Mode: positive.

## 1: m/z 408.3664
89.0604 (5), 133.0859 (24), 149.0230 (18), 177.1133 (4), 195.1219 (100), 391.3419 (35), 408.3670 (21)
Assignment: Ion C22H50NO5+, likely [M+NH4]+ of C22H46O5; structure open. Likely class: Organooxygen compounds. (p = 0.97). RT 2.5 min.
Peak formulas, by exact mass: m/z 195.1219 C8H19O5+; m/z 391.3419 C22H47O5+ loss of NH3; m/z 408.3670 C22H50NO5+ (precursor)
Candidates for C22H46O5 [M+NH4]+, with the chance of each: 2-[2-[2-(2-tetradecoxyethoxy)ethoxy]ethoxy]ethanol, CCCCCCCCCCCCCCOCCOCCOCCOCCO (50%); none of these (50%)

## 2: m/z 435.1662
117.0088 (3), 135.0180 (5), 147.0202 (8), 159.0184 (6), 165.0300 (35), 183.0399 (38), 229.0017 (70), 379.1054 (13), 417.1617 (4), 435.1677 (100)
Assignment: Ion C19H33O7P2+, likely [M+H]+ of C19H32O7P2; structure open. Likely class: Benzene and substituted derivatives. (p = 0.93). RT 1.9 min.
Peak formulas, by exact mass: m/z 147.0202 C5H8O3P+; m/z 165.0300 C5H10O4P+; m/z 229.0017 C5H11O6P2+; m/z 379.1054 C15H25O7P2+ loss of C4H8; m/z 435.1677 C19H33O7P2+ (precursor)
Candidates for C19H32O7P2 [M+H]+, with the chance of each: CC(C)(C)c1ccc(OP2OCC(CO)(COP(O)O)CO2)c(C(C)(C)C)c1 (in silico) (20%); none of these (80%)

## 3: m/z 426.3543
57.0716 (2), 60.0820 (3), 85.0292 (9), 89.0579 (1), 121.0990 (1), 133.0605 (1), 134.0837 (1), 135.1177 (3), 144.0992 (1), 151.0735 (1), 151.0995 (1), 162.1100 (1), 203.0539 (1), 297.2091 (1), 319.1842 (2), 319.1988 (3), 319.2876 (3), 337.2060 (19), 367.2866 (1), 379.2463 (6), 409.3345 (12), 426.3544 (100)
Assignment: Level 3: CAR 18:1 | C25H47NO4 | [M+H]+. RT 1.9 min.
Peak formulas, by exact mass: m/z 85.0292 C4H5O2+; m/z 319.2876 C21H37NO+•; m/z 426.3544 C25H48NO4+ (precursor)

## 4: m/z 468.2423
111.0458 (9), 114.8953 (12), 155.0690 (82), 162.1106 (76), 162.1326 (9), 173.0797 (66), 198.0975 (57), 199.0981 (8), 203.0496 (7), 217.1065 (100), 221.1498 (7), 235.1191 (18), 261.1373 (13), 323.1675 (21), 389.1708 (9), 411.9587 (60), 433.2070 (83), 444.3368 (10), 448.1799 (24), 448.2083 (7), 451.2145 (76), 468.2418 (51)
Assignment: The ion is C20H38NO11+. Likely class: Carboxylic acids and derivatives. (p = 0.92). RT 0.4 min.
Peak formulas, by exact mass: m/z 155.0690 C8H11O3+; m/z 173.0797 C8H13O4+; m/z 198.0975 C6H16NO6+; m/z 217.1065 C10H17O5+; m/z 235.1191 C13H17NO3+•; m/z 323.1675 C14H27O8+; m/z 433.2070 C20H33O10+ loss of H2O + NH3; m/z 451.2145 C20H35O11+ loss of NH3; m/z 468.2418 C20H38NO11+ (precursor)

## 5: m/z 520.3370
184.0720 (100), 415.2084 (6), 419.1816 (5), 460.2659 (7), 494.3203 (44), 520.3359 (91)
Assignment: Ion C26H51NO7P+, likely [M+H]+ of C26H50NO7P; structure open. Likely class: Glycerophospholipids. (p = 0.93). RT 1.2 min.
Peak formulas, by exact mass: m/z 184.0720 C5H15NO4P+; m/z 494.3203 C24H49NO7P+ loss of C2H2; m/z 520.3359 C26H51NO7P+ (precursor)

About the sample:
Source: Homo sapiens
Study design: Human plasma lipidomics after dietary interventions: a saturated versus monounsaturated fat diet for 4 weeks, or overfeeding for 2 weeks. Runs are mostly individual plasma samples plus reference pooled samples.
Material: plasma
Study: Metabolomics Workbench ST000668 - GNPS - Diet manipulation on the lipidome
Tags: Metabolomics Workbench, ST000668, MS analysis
